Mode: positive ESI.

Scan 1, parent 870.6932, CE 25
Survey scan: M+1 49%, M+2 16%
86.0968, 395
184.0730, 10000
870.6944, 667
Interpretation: C50H97NO8P+; most likely C50H96NO8P as [M+H]+. No structure assigned. Class: Glycerophospholipids. Confidence 0.98. tR 13.3 min.
Peak assignments: 184.0730 = C5H15NO4P+ | 870.6944 = C50H97NO8P+ precursor

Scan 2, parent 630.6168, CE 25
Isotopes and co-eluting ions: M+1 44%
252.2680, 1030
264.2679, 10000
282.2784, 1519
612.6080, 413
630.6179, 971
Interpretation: Composition C42H80NO2+; not identified further. Class: Sphingolipids. Confidence 1.00. tR 13.3 min.
Peak assignments: 252.2680 = C17H34N+ | 264.2679 = C18H34N+ | 282.2784 = C18H36NO+ | 612.6080 = C42H78NO+ (H2O lost) | 630.6179 = C42H80NO2+ precursor

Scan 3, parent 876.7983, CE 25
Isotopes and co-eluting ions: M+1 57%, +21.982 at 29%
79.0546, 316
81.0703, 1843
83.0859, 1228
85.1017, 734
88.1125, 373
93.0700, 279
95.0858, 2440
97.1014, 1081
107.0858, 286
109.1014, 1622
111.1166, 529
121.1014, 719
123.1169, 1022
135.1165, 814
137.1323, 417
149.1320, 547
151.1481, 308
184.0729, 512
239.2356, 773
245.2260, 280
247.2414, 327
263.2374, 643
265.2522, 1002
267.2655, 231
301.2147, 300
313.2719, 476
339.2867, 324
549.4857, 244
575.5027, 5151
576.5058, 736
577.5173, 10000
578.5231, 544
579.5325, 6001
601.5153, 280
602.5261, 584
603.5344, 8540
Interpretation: triacylglycerol; TG 52:2; C55H102O6; [M+NH4]+. tR 13.4 min.
Peak assignments: 81.0703 = C6H9+ | 83.0859 = C6H11+ | 85.1017 = C6H13+ | 95.0858 = C7H11+ | 97.1014 = C7H13+ | 109.1014 = C8H13+ | 111.1166 = C8H15+ | 121.1014 = C9H13+ | 123.1169 = C9H15+ | 135.1165 = C10H15+ | 137.1323 = C10H17+ | 149.1320 = C11H17+ | 263.2374 = C18H31O+ | 265.2522 = C18H33O+ | 575.5027 = C37H67O4+ | 603.5344 = C39H71O4+

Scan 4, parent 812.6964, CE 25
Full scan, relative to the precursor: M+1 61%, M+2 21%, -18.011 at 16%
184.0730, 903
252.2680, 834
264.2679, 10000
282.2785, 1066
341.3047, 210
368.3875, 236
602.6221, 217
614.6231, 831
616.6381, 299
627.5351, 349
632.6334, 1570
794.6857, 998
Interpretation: [M+H]+ of HexCer 18:1;O2/24:0, C48H93NO8 (rule-based lipid annotation). tR 13.3 min.
Peak assignments: 252.2680 = C17H34N+ | 264.2679 = C18H34N+ | 282.2785 = C18H36NO+ | 614.6231 = C42H80NO+ | 632.6334 = C42H82NO2+ | 794.6857 = C48H92NO7+ (H2O lost)

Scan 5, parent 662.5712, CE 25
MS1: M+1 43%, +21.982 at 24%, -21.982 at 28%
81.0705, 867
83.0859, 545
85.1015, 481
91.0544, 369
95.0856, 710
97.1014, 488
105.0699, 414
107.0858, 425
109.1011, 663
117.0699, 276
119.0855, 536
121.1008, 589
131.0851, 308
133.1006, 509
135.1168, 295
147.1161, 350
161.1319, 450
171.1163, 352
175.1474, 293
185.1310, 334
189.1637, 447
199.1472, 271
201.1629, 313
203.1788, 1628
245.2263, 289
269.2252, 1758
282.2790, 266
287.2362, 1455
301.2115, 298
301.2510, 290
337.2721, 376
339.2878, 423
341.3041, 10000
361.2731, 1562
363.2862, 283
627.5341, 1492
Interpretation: Lipid: DG 18:0_20:4 (C41H72O5, [M+NH4]+). tR 13.4 min.
Peak assignments: 81.0705 = C6H9+ | 83.0859 = C6H11+ | 85.1015 = C6H13+ | 95.0856 = C7H11+ | 97.1014 = C7H13+ | 105.0699 = C8H9+ | 107.0858 = C8H11+ | 109.1011 = C8H13+ | 119.0855 = C9H11+ | 121.1008 = C9H13+ | 133.1006 = C10H13+ | 161.1319 = C12H17+ | 189.1637 = C14H21+ | 287.2362 = C20H31O+ | 341.3041 = C21H41O3+ | 361.2731 = C23H37O3+ | 627.5341 = C41H71O4+ (H2O + NH3 lost)

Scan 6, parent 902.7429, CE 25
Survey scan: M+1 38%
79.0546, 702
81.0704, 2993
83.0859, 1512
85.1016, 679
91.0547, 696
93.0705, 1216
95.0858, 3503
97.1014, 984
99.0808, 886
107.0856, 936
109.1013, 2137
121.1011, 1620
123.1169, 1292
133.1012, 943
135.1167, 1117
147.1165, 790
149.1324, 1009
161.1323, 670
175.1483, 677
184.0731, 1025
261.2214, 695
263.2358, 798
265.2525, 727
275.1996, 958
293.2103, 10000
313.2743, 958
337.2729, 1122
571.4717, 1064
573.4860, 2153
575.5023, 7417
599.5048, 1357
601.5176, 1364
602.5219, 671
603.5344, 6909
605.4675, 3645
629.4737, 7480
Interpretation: Composition C55H100NO8+; not identified further. Class: Glycerolipids. Confidence 0.92. tR 13.3 min.
Peak assignments: 79.0546 = C6H7+ | 81.0704 = C6H9+ | 83.0859 = C6H11+ | 85.1016 = C6H13+ | 91.0547 = C7H7+ | 93.0705 = C7H9+ | 95.0858 = C7H11+ | 97.1014 = C7H13+ | 99.0808 = C6H11O+ | 107.0856 = C8H11+ | 109.1013 = C8H13+ | 121.1011 = C9H13+ | 123.1169 = C9H15+ | 133.1012 = C10H13+ | 135.1167 = C10H15+ | 147.1165 = C11H15+ | 149.1324 = C11H17+ | 161.1323 = C12H17+ | 175.1483 = C13H19+ | 184.0731 = C9H12O4+• | 261.2214 = C18H29O+ | 265.2525 = C18H33O+ | 293.2103 = C18H29O3+ | 313.2743 = C19H37O3+ | 337.2729 = C21H37O3+ | 571.4717 = C37H63O4+ | 575.5023 = C37H67O4+ | 599.5048 = C39H67O4+ | 601.5176 = C39H69O4+ | 603.5344 = C39H71O4+ | 605.4675 = C36H63NO6+•

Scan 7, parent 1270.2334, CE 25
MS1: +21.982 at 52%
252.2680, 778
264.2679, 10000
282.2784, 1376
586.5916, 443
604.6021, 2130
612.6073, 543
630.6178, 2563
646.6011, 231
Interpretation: Not annotated. tR 13.3 min.

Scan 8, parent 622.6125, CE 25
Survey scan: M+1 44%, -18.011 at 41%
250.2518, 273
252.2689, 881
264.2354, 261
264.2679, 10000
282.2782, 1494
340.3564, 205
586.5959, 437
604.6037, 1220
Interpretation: [M+H]+ of Cer 18:1;O2/22:0, C40H79NO3 (rule-based lipid annotation). tR 13.4 min.
Peak assignments: 252.2689 = C17H34N+ | 264.2679 = C18H34N+ | 586.5959 = C40H76NO+ (2 H2O lost) | 604.6037 = C40H78NO2+ (H2O lost)

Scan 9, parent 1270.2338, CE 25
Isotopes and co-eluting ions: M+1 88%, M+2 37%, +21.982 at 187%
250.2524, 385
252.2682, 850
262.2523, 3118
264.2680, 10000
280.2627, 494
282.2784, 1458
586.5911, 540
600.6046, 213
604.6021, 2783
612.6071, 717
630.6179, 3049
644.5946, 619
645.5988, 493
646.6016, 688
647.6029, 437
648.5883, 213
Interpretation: No confident match or formula. tR 13.4 min.

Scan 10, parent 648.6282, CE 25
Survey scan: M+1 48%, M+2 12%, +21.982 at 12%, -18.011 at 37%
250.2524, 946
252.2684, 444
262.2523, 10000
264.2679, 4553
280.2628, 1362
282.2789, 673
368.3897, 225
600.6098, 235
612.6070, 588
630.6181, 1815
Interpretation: [M+H]+ of Cer 42:2;O2, C42H81NO3 (rule-based lipid annotation). Sum composition; the individual chains are not resolved. tR 13.4 min.
Peak assignments: 250.2524 = C17H32N+ | 252.2684 = C17H34N+ | 262.2523 = C18H32N+ | 264.2679 = C18H34N+ | 280.2628 = C18H34NO+ | 282.2789 = C18H36NO+ | 612.6070 = C42H78NO+ (2 H2O lost) | 630.6181 = C42H80NO2+ (H2O lost)

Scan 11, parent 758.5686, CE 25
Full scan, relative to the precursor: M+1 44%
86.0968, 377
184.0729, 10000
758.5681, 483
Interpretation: Lipid PC 34:2 (C42H80NO8P, [M+H]+); chains and positions are not fixed. Confidence 0.99. tR 13.4 min.
Peak assignments: 184.0729 = C5H15NO4P+ | 758.5681 = C42H81NO8P+ precursor

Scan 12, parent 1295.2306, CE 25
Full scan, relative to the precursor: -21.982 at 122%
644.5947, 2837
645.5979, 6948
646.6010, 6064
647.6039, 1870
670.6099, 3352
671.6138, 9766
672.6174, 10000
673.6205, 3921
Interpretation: Not annotated. tR 13.3 min.

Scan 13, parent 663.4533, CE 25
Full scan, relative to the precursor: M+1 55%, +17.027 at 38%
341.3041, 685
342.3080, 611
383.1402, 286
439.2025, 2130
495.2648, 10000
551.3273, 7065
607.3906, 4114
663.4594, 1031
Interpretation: Level 2: Tris(2,4-di-tert-butylphenyl)phosphate | C42H63O4P | [M+H]+ | CC(C)(C)c1ccc(OP(=O)(Oc2ccc(C(C)(C)C)cc2C(C)(C)C)Oc2ccc(C(C)(C)C)cc2C(C)(C)C)c(C(C)(C)C)c1. Compound class: Organic acids and derivatives / Organic phosphoric acids and derivatives. tR 13.4 min.
Peak assignments: 383.1402 = C22H24O4P+ | 439.2025 = C26H32O4P+ | 495.2648 = C30H40O4P+ | 551.3273 = C34H48O4P+ | 607.3906 = C38H56O4P+ (C4H8 lost) | 663.4594 = C42H64O4P+ precursor

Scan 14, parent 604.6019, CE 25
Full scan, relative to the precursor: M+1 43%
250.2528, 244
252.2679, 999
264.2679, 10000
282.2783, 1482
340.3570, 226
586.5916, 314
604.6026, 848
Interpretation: Composition C40H78NO2+; not identified further. Class: Sphingolipids. Confidence 1.00. tR 13.4 min.
Peak assignments: 252.2679 = C17H34N+ | 264.2679 = C18H34N+ | 282.2783 = C18H36NO+ | 604.6026 = C40H78NO2+ precursor

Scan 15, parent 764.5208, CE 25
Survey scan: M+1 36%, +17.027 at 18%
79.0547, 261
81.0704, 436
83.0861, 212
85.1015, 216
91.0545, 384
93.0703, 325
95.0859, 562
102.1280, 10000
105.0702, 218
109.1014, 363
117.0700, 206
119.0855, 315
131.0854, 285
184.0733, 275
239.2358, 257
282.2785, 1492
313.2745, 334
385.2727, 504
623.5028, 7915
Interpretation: Fragments are those of a phosphatidylethanolamine. Mass fits PE 38:6, C43H74NO8P, as [M+H]+. Only the total of carbons and double bonds is known. tR 13.4 min.
Peak assignments: 81.0704 = C6H9+ | 95.0859 = C7H11+ | 102.1280 = C6H16N+ | 282.2785 = C18H36NO+

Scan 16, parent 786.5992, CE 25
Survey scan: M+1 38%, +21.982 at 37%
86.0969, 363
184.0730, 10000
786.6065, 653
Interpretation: Lipid: PC 36:2 (C44H84NO8P, [M+H]+). tR 13.4 min.
Peak assignments: 184.0730 = C5H15NO4P+ | 786.6065 = C44H85NO8P+ precursor

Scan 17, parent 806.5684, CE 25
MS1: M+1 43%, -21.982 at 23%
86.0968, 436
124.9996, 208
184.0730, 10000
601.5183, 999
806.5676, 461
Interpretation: Lipid: PC 38:6 (C46H80NO8P, [M+H]+). tR 13.4 min.
Peak assignments: 86.0968 = C5H12N+ | 184.0730 = C5H15NO4P+ | 601.5183 = C39H69O4+ | 806.5676 = C46H81NO8P+ precursor

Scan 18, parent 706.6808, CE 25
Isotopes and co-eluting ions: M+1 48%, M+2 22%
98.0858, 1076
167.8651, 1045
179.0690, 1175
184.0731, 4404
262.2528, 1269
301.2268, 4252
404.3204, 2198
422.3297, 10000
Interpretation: Not annotated. tR 13.4 min.

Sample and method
Source: Mus musculus
MS platform: Thermo Q Exactive Plus Orbitrap
Method: positive mode, reversed phase C18
Material: liver
Genotype: wild type
Treatment: 24 h fasting, no NAC
Sample: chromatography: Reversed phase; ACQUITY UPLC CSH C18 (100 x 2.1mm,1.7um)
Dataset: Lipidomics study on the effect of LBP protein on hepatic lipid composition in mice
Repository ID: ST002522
